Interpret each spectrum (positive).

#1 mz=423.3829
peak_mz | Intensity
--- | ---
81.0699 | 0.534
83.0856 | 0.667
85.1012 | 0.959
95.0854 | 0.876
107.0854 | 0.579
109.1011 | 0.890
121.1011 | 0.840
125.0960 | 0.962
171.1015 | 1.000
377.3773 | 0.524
Assigned ions: 125.0960 C8H13O+, 109.1011 C8H13+, 85.1012 C6H13+. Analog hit: MG 18:1 | [M+H-H2O]+ | delta +84.0939 | +C6H12. (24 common, 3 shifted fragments) Ion formula C27H51O3+. The scaffold is a hypothesis. Elutes at 456 s.

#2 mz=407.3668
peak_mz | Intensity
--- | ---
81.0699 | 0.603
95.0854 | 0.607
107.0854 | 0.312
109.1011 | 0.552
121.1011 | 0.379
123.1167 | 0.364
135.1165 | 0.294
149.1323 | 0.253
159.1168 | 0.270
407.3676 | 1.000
Fragments: 121.1011 C9H13+, 109.1011 C8H13+, 95.0854 C7H11+, 81.0699 C6H9+. The ion is C30H47+. Confidence 0.97. Elutes at 421 s.

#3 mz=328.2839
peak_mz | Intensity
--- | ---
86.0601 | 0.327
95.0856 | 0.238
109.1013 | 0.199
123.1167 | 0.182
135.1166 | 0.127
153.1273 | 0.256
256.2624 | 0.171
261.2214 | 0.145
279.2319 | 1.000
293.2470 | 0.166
Fragments: 279.2319 C18H31O2+, 153.1273 C10H17O+, 109.1013 C8H13+, 95.0856 C7H11+. The ion is C19H38NO3+. Likely class: Fatty Acyls. Confidence 1.00. Elutes at 335 s.

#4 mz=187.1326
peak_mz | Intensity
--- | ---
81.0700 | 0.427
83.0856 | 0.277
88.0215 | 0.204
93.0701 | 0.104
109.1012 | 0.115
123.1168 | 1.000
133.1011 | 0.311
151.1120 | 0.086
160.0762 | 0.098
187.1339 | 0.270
Fragment formulas: 133.1011 C10H13+, 123.1168 C9H15+, 109.1012 C8H13+, 93.0701 C7H9+, 83.0856 C6H11+, 81.0700 C6H9+. C10H19O3+; most likely C10H18O3 as [M+H]+. No structure assigned. Confidence 0.87. Elutes at 178 s.

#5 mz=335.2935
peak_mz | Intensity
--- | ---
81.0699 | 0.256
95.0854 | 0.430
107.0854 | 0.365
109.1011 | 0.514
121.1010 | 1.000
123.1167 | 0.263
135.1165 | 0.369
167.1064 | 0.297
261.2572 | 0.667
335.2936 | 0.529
Fragment formulas: 261.2572 C19H33+, 135.1165 C10H15+, 121.1010 C9H13+, 109.1011 C8H13+, 107.0854 C8H11+, 95.0854 C7H11+. The ion is C22H39O2+. Confidence 1.00. Elutes at 396 s.

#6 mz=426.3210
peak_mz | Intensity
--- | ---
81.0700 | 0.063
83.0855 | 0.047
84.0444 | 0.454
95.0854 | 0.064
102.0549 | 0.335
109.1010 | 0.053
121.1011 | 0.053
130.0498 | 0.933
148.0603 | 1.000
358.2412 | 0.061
Peaks explained: 148.0603 C5H10NO4+, 130.0498 C5H8NO3+, 84.0444 C4H6NO+. C24H44NO5+; most likely C24H43NO5 as [M+H]+. No structure assigned. Likely class: Carboxylic acids and derivatives. Confidence 0.99. Elutes at 364 s.

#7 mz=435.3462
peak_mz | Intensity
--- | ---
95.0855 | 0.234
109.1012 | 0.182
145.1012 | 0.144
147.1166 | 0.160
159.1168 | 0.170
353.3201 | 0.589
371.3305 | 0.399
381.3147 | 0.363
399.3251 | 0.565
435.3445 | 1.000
The ion is C27H47O4+. Confidence 1.00. Elutes at 401 s.

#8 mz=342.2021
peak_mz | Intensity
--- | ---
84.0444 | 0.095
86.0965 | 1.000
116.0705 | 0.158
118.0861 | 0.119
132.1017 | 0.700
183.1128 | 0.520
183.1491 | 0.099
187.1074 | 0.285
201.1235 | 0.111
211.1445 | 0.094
Fragments: 132.1017 C6H14NO2+, 86.0965 C5H12N+. C16H28N3O5+; most likely C16H27N3O5 as [M+H]+. No structure assigned. Confidence 0.73. Elutes at 137 s.

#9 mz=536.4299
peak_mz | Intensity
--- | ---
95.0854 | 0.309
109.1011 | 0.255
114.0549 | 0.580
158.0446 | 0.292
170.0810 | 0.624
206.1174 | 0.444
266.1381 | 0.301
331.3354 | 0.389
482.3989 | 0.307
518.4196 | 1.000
Peaks explained: 518.4196 C32H56NO4+, 206.1174 C12H16NO2+, 170.0810 C8H12NO3+, 114.0549 C5H8NO2+. C32H58NO5+; most likely C32H57NO5 as [M+H]+. No structure assigned. Confidence 0.76. Elutes at 474 s.

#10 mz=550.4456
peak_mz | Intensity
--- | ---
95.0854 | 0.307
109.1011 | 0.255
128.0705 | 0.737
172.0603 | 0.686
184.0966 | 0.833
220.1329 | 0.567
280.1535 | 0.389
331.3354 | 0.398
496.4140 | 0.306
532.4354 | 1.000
C33H60NO5+; most likely C33H59NO5 as [M+H]+. No structure assigned. Confidence 0.91. Elutes at 483 s.

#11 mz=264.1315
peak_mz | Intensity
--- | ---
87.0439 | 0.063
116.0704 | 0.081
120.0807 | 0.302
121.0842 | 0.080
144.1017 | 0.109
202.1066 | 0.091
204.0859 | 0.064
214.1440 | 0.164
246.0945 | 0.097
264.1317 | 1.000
The ion is C11H19N3NaO3+. Likely class: Carboxylic acids and derivatives. This ion alone may not settle the call. Confidence 0.98. Elutes at 97 s.

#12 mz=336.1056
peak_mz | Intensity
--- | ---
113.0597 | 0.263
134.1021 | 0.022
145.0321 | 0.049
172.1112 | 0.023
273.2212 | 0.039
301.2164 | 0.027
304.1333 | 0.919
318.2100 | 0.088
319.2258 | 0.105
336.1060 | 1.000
Unknown. Elutes at 244 s.

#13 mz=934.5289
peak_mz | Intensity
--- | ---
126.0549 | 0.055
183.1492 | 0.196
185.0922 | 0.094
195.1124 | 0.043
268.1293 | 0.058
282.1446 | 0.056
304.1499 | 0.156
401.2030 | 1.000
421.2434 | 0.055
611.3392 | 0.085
No annotation. Elutes at 166 s.

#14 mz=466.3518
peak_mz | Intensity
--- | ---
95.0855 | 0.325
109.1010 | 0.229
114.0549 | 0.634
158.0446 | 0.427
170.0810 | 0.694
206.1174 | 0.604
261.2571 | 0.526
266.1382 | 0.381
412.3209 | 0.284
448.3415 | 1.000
Main product ions: 448.3415 C27H46NO4+, 170.0810 C8H12NO3+, 114.0549 C5H8NO2+. C27H48NO5+; most likely C27H47NO5 as [M+H]+. No structure assigned. Confidence 0.89. Elutes at 424 s.

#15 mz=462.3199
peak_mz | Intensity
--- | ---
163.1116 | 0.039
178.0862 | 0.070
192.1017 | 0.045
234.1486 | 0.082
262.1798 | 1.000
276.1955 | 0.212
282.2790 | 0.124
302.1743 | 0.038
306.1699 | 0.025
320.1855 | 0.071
Assigned ions: 276.1955 C17H26NO2+, 262.1798 C16H24NO2+. Best ion formula, uncertain: C27H44NO5+. Confidence 0.74. Elutes at 354 s.

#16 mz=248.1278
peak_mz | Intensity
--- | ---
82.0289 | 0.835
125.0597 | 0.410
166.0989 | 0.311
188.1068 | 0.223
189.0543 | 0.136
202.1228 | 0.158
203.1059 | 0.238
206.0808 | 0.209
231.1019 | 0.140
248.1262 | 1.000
Unassigned. Elutes at 162 s.

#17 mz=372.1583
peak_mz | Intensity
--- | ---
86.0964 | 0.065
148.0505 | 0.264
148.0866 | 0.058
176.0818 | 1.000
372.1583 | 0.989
Main product ions: 176.0818 C9H10N3O+, 148.0505 C7H6N3O+, 86.0964 C5H12N+. C19H22ClN5O, seen as [M+H]+; assigned to Trazodone, O=c1n(CCCN2CCN(c3cccc(Cl)c3)CC2)nc2ccccn12. Likely class: Diazinanes. Confidence 0.99. Elutes at 164 s.
Chance of each structure for C19H22ClN5O [M+H]+: Trazodone, O=c1n(CCCN2CCN(c3cccc(Cl)c3)CC2)nc2ccccn12: 99%; other: 1%

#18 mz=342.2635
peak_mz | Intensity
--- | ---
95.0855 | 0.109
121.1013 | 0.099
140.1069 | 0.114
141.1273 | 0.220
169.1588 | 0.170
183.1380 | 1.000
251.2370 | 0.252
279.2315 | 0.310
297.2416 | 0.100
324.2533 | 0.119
Fragment formulas: 279.2315 C18H31O2+, 251.2370 C17H31O+, 183.1380 C11H19O2+. The ion is C19H36NO4+. Confidence 1.00. Elutes at 275 s.

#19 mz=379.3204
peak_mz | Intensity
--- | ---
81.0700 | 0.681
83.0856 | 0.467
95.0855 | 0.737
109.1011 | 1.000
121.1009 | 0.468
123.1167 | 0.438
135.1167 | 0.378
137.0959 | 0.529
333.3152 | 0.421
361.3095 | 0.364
Assigned ions: 109.1011 C8H13+, 95.0855 C7H11+, 81.0700 C6H9+. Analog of FA 20:2; mass difference +70.0419, +C4H6O. (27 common, 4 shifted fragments) So [M+H]+ of C24H42O3. The formula is firmer than the structure. Elutes at 409 s.

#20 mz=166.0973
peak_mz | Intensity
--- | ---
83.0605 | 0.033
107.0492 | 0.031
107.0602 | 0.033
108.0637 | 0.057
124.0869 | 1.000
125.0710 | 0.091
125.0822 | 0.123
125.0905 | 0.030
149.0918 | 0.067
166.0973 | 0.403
Assigned ions: 125.0710 C6H9N2O+, 124.0869 C6H10N3+. C8H12N3O+; most likely C8H11N3O as [M+H]+. No structure assigned. Confidence 0.88. Elutes at 583 s.
Chance of each structure for C8H11N3O [M+H]+: N-(2,5-dimethylpyrimidin-4-yl)acetamide, CC(=O)Nc1nc(C)ncc1C (in silico): 9%; CC(=O)Nc1cnc(C)nc1C (in silico): 4%; CC(=O)Nc1nc(C)cnc1C (in silico): 4%; other: 83%

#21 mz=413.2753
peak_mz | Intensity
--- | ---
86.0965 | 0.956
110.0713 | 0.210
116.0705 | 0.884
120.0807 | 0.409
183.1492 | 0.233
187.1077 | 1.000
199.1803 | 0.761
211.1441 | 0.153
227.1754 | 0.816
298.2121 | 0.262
Fragment formulas: 227.1754 C12H23N2O2+, 199.1803 C11H23N2O+, 187.1077 C8H15N2O3+, 120.0807 C8H10N+, 116.0705 C5H10NO2+, 86.0965 C5H12N+. C20H37N4O5+; most likely C20H36N4O5 as [M+H]+. No structure assigned. Likely class: Polypeptides. Confidence 0.97. Elutes at 125 s.
Chance of each structure for C20H36N4O5 [M+H]+: CC(C)CC(N)C(=O)NC(CC(C)C)C(=O)NC(C)C(=O)N1CCCC1C(=O)O: 18%; CCC(C)C(N)C(=O)NC(CC(C)C)C(=O)NC(C)C(=O)N1CCCC1C(=O)O: 4%; CCC(C)C(NC(=O)C(N)CC(C)C)C(=O)NC(C)C(=O)N1CCCC1C(=O)O (in silico): 4%; other: 74%

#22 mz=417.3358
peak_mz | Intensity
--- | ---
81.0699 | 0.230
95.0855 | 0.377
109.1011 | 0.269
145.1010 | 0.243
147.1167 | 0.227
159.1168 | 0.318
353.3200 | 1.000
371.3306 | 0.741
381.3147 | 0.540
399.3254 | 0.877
Fragments: 399.3254 C27H43O2+, 381.3147 C27H41O+, 371.3306 C26H43O+, 353.3200 C26H41+. The ion is C27H45O3+. Likely class: Steroids and steroid derivatives. Confidence 1.00. Elutes at 401 s.

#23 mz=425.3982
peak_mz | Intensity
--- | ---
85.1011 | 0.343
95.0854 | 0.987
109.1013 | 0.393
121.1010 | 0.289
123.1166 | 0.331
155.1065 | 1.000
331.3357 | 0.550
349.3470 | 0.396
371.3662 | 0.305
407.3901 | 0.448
The ion is C27H53O3+. Confidence 0.99. Elutes at 468 s.

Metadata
Organism or sample type: Homo sapiens
Mass spectrometer: Q Exactive
Sample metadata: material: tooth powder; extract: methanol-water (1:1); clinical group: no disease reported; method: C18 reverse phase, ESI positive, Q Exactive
Data set: phase2 1000 teeth
Tags: Teeth, Stains
MassIVE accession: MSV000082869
